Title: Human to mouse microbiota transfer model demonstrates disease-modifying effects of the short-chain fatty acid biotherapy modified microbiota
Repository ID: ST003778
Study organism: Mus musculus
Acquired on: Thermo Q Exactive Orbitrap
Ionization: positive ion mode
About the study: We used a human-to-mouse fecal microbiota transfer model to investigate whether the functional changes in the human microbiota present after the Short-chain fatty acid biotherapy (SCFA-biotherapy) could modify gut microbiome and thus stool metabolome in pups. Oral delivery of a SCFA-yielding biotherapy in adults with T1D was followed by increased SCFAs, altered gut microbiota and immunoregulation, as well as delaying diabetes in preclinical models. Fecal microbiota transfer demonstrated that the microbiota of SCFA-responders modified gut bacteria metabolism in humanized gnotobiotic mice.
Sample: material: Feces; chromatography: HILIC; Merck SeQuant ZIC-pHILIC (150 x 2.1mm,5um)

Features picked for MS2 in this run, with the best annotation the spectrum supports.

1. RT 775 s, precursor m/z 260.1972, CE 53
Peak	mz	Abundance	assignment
1	56.0498	3.4
2	68.0497	3.6
3	70.0653	10.9	C4H8N+ loss of C8H18N2O3
4	83.0492	3.3
5	84.0446	3.3
6	84.0809	100.0	C5H10N+ loss of C7H16N2O3
7	85.0842	5.7
8	90.0551	3.7
9	129.1024	8.4	C6H13N2O+ loss of C6H13NO2
10	130.0865	4.6	C6H12NO2+ loss of C6H14N2O
11	132.0770	18.6	C4H10N3O2+ loss of C8H16O
12	147.1130	5.1	C6H15N2O2+ loss of C6H11NO
13	195.1133	4.1
14	213.1238	18.6
15	243.1704	5.2	C12H23N2O3+ loss of NH3
16	260.1969	16.7	C12H26N3O3+ precursor
Call: Ion C12H26N3O3+, likely [M+H]+ of C12H25N3O3; structure open. Class: Carboxylic acids and derivatives. (p = 0.91)

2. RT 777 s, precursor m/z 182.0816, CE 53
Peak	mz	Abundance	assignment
1	65.0388	8.0	C5H5+ loss of C4H7NO3
2	91.0544	65.0	C7H7+ loss of C2H5NO3
3	92.0577	6.9
4	95.0493	22.8	C6H7O+ loss of C3H5NO2
5	107.0493	8.6	C7H7O+ loss of C2H5NO2
6	109.0762	5.0
7	119.0493	26.0	C8H7O+ loss of CH5NO2
8	123.0442	40.4	C7H7O2+ loss of C2H5NO
9	124.0475	4.4
10	136.0760	100.0	C8H10NO+ loss of CH2O2
11	137.0795	12.5
12	147.0443	18.2	C9H7O2+ loss of H2O + NH3
13	165.0550	41.3	C9H9O3+ loss of NH3
14	166.0588	6.2
15	182.0813	4.9	C9H12NO3+ precursor
Call: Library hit: Tyrosine; C9H11NO3; [M+H]+; NC(Cc1ccc(O)cc1)C(=O)O. Compound class: Carboxylic acids and derivatives.

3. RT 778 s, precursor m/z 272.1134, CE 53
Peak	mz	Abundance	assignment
1	68.0496	4.0	C4H6N+
2	70.0653	12.8	C4H8N+
3	80.0497	5.9	C5H6N+ loss of C7H12O6
4	81.0337	5.7	C5H5O+ loss of C7H13NO5
5	84.0809	20.6	C5H10N+ loss of C7H8O6
6	85.0285	3.7	C4H5O2+ loss of C8H13NO4
7	98.0603	5.3	C5H8NO+ loss of C7H10O5
8	108.0446	23.6	C6H6NO+ loss of C6H12O5
9	110.0604	4.4	C6H8NO+ loss of C6H10O5
10	112.0392	2.8	C5H6NO2+ loss of C7H12O4
11	116.0709	4.9	C5H10NO2+ loss of C7H8O4
12	122.0603	4.3	C7H8NO+ loss of C5H10O5
13	126.0552	17.6	C6H8NO2+ loss of C6H10O4
14	130.0866	4.4	C6H12NO2+ loss of C6H6O4
15	182.0816	17.0	C9H12NO3+ loss of C3H6O3
16	254.1035	3.5	C12H16NO5+ loss of H2O
17	255.0984	3.3
18	272.1126	100.0	C12H18NO6+ precursor
Call: Ion formula C12H18NO6+; adduct and structure open. (p = 0.94)

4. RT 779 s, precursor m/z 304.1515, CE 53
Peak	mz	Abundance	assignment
1	70.0653	21.7	C4H8N+
2	80.0496	16.5	C5H6N+
3	84.0809	100.0	C5H10N+
4	107.0605	28.7	C6H7N2+ loss of C6H15NO6
5	123.0554	19.0	C6H7N2O+ loss of C6H15NO5
6	130.0865	18.0	C6H12NO2+ loss of C6H10N2O4
7	137.0712	20.1	C7H9N2O+ loss of C5H13NO5
8	147.1131	23.9	C6H15N2O2+ loss of C6H7NO4
9	149.0713	25.8	C8H9N2O+ loss of C4H13NO5
10	179.0819	14.4	C9H11N2O2+ loss of C3H11NO4
11	191.0820	40.6	C10H11N2O2+ loss of C2H11NO4
12	209.0926	31.9	C10H13N2O3+ loss of C2H9NO3
13	227.1030	92.4	C10H15N2O4+ loss of C2H7NO2
14	233.0925	20.6	C12H13N2O3+ loss of H9NO3
15	251.1031	21.9	C12H15N2O4+ loss of 2 H2O + NH3
16	269.1136	38.6	C12H17N2O5+ loss of H2O + NH3
17	287.1241	81.1	C12H19N2O6+ loss of NH3
18	304.1498	28.4	C12H22N3O6+ precursor
Call: Ion formula C12H22N3O6+; adduct and structure open. (p = 0.99)

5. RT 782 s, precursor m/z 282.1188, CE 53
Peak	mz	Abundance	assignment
1	56.0498	9.7	C3H6N+
2	68.0496	9.1	C4H6N+
3	70.0653	40.4	C4H8N+
4	84.0809	100.0	C5H10N+ loss of C5H10O8
5	86.0602	14.1	C4H8NO+ loss of C6H12O7
6	88.0394	8.4	C3H6NO2+ loss of C7H14O6
7	97.0286	11.4	C5H5O2+ loss of C5H15NO6
8	102.0551	12.2	C4H8NO2+ loss of C6H12O6
9	109.0525	9.2
10	120.0657	9.4	C4H10NO3+ loss of C6H10O5
11	130.0866	33.3	C6H12NO2+ loss of C4H8O6
12	132.0658	54.5	C5H10NO3+ loss of C5H10O5
13	144.0657	14.6	C6H10NO3+ loss of C4H10O5
14	152.0709	25.4	C8H10NO2+ loss of C2H10O6
15	186.0770	17.9	C8H12NO4+ loss of C2H8O4
16	198.0763	10.8	C9H12NO4+ loss of CH8O4
17	246.0975	32.5	C10H16NO6+ loss of 2 H2O
18	264.1087	47.7	C10H18NO7+ loss of H2O
Call: Ion C10H20NO8+, likely [M+H]+ of C10H19NO8; structure open. (p = 0.99).
Ranked candidates for C10H19NO8 [M+H]+: N-(1-Deoxy-1-fructosyl)threonine, CC(O)C(NCC1(O)OC(CO)C(O)C1O)C(=O)O, p=8%; CC(O)C(NCC(=O)C(O)C(O)C(O)CO)C(=O)O, p=7%; CC(O)C(NCC1(O)OCC(O)C(O)C1O)C(=O)O, p=5%; not listed, p=80%

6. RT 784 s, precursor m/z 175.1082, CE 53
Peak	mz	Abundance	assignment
1	68.0497	4.8	C4H6N+ loss of C3H9NO3
2	69.0337	12.0	C4H5O+ loss of C3H10N2O2
3	70.0653	70.0	C4H8N+ loss of C3H7NO3
4	82.0653	11.1	C5H8N+ loss of C2H7NO3
5	84.0809	5.9	C5H10N+ loss of C2H5NO3
6	86.0602	5.1	C4H8NO+ loss of C3H7NO2
7	87.0442	89.2	C4H7O2+ loss of C3H8N2O
8	90.0551	19.7	C3H8NO2+ loss of C4H7NO
9	98.0602	96.2	C5H8NO+ loss of C2H7NO2
10	112.0759	41.2	C6H10NO+ loss of CH5NO2
11	114.0664	7.7
12	116.0708	100.0	C5H10NO2+ loss of C2H5NO
13	128.0708	41.0	C6H10NO2+ loss of CH5NO
14	129.0743	4.0
15	130.0865	5.1	C6H12NO2+ loss of CH3NO
16	140.0709	30.9	C7H10NO2+ loss of H2O + NH3
17	158.0815	4.1	C7H12NO3+ loss of NH3
18	175.1081	5.5	C7H15N2O3+ precursor
Call: Ion C7H15N2O3+, likely [M+H]+ of C7H14N2O3; structure open. Class: Carboxylic acids and derivatives. (p = 0.87)

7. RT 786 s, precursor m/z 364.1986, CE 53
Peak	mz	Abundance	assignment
1	67.0544	7.4	C5H7+
2	70.0653	16.8	C4H8N+
3	80.0496	6.0	C5H6N+
4	82.0652	9.9	C5H8N+
5	84.0809	62.0	C5H10N+
6	94.0652	6.7	C6H8N+
7	96.0808	6.4	C6H10N+
8	110.0714	11.2	C5H8N3+
9	130.0864	7.3	C6H12NO2+
10	148.1123	100.0	C10H14N+
11	149.1161	9.1
12	156.0771	35.1	C6H10N3O2+
13	165.1390	13.5	C10H17N2+ loss of C7H9N3O4
14	192.1023	10.4	C11H14NO2+ loss of C6H12N4O2
15	209.1288	16.5	C11H17N2O2+ loss of C6H9N3O2
16	305.1614	10.4	C15H21N4O3+ loss of C2H5NO
17	347.1748	5.9
18	364.1933	10.1
Call: Best ion formula, uncertain: C17H26N5O4+. (p = 0.63)

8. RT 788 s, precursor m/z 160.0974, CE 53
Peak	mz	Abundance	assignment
1	55.0545	4.6	C4H7+ loss of C3H7NO3
2	58.0654	7.9	C3H8N+ loss of C4H6O3
3	59.0494	12.7	C3H7O+ loss of C4H7NO2
4	60.0811	76.9	C3H10N+ loss of C4H4O3
5	83.0493	12.4	C5H7O+ loss of C2H7NO2
6	96.0809	7.1
7	101.0599	100.0	C5H9O2+ loss of C2H5NO
8	102.0632	6.0
9	142.0866	3.4
10	160.0981	6.6	C7H14NO3+ precursor
Call: Level 2: C2:0 N-Acyl 5-aminovaleric acid | C7H13NO3 | [M+H]+ | CC(=O)NCCCCC(=O)O. Belongs to Lipids and lipid-like molecules / Fatty Acyls.

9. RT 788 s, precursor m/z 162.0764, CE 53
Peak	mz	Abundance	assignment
1	56.0498	5.4	C3H6N+ loss of C3H6O4
2	56.0578	5.4
3	58.0654	17.4	C3H8N+ loss of C3H4O4
4	59.0732	6.7
5	60.0447	9.1	C2H6NO+ loss of C4H6O3
6	60.0810	100.0	C3H10N+ loss of C3H2O4
7	61.0844	15.9
8	69.0337	5.6	C4H5O+ loss of C2H7NO3
9	84.0445	11.4	C4H6NO+ loss of C2H6O3
10	85.0285	29.7	C4H5O2+ loss of C2H7NO2
11	87.0442	13.9	C4H7O2+ loss of C2H5NO2
12	98.0602	16.8	C5H8NO+ loss of CH2O2 + H2O
13	101.0598	18.9	C5H9O2+ loss of CH3NO2
14	102.0552	18.0	C4H8NO2+ loss of C2H4O2
15	102.0633	29.3
16	102.0915	29.2
17	103.0391	85.2	C4H7O3+ loss of C2H5NO
18	162.0768	6.3	C6H12NO4+ precursor
Call: Ion formula C6H12NO4+; adduct and structure open. (p = 1.00).
Ranked candidates for C6H11NO4 [M+H]+: 3-aminoadipic acid, NC(CCC(=O)O)CC(=O)O, p=5%; Aminoadipate, NC(CCCC(=O)O)C(=O)O, p=4%; 6-amino-4-hydroxy-6-oxohexanoic acid, NC(=O)CC(O)CCC(=O)O, p=4%; not listed, p=87%

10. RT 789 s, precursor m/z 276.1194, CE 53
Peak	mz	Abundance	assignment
1	69.0336	3.3	C4H5O+
2	69.0448	3.7	C3H5N2+
3	70.0653	5.6	C4H8N+
4	84.0446	3.0	C4H6NO+ loss of C6H12N2O5
5	84.0809	14.2	C5H10N+ loss of C5H8N2O6
6	87.0555	3.3	C3H7N2O+ loss of C7H11NO5
7	90.0551	4.7	C3H8NO2+ loss of C7H10N2O4
8	98.0602	5.6	C5H8NO+ loss of C5H10N2O5
9	114.0663	3.7	C4H8N3O+ loss of C6H10O5
10	116.0707	4.7	C5H10NO2+ loss of C5H8N2O4
11	126.0664	3.1	C5H8N3O+ loss of C5H10O5
12	132.0770	8.4	C4H10N3O2+ loss of C6H8O4
13	170.0564	11.5	C6H8N3O3+ loss of C4H10O3
14	184.0723	3.5	C7H10N3O3+ loss of C3H8O3
15	231.1347	3.7
16	240.0995	3.5
17	258.1092	11.2	C10H16N3O5+ loss of H2O
18	276.1194	100.0	C10H18N3O6+ precursor
Call: Ion formula C10H18N3O6+; adduct and structure open. Class: Carboxylic acids and derivatives. (p = 1.00)

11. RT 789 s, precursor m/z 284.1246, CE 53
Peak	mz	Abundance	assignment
1	68.0497	7.3	C4H6N+
2	69.0337	5.3	C4H5O+
3	70.0653	12.0	C4H8N+
4	80.0496	4.1	C5H6N+
5	84.0809	23.5	C5H10N+
6	87.0442	4.1	C4H7O2+ loss of C8H11N3O3
7	95.0605	51.6	C5H7N2+ loss of C7H11NO5
8	116.0708	2.5	C5H10NO2+ loss of C7H8N2O3
9	124.0871	5.4	C6H10N3+ loss of C6H8O5
10	130.0865	5.3	C6H12NO2+ loss of C6H6N2O3
11	136.0760	5.1	C8H10NO+ loss of C4H8N2O4
12	152.0570	7.0
13	154.0865	5.0	C8H12NO2+ loss of C4H6N2O3
14	168.0772	12.8	C7H10N3O2+ loss of C5H8O3
15	211.1081	7.9	C10H15N2O3+ loss of C2H3NO2
16	239.1028	2.7	C11H15N2O4+ loss of CH3NO
17	249.0884	3.1	C12H13N2O4+ loss of H2O + NH3
18	284.1250	100.0	C12H18N3O5+ precursor
Call: Best ion formula, uncertain: C12H18N3O5+. (p = 0.78)

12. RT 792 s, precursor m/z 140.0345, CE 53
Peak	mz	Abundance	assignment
1	56.9651	66.2
2	76.0183	2.8
3	85.0762	4.1
4	94.0289	6.3	C5H4NO+ loss of CH2O2
5	97.0285	4.3	C5H5O2+ loss of HNCO
6	98.0602	4.4
7	112.0395	83.4	C5H6NO2+ loss of CO
8	112.0871	7.6
9	113.0428	4.4
10	123.0555	3.1
11	140.0345	100.0	C6H6NO3+ precursor
Call: Ion C6H6NO3+, likely [M+H]+ of C6H5NO3; structure open. (p = 0.97).
Ranked candidates for C6H5NO3 [M+H]+: 5-Hydroxypicolinic acid, O=C(O)c1ccc(O)cn1, p=41%; (5-hydroxy-2-pyridinyl) formate, O=COc1ccc(O)cn1, p=5%; 5-hydroxy-6-oxo-1H-pyridine-2-carbaldehyde, O=Cc1ccc(O)c(=O)[nH]1, p=4%; not listed, p=50%
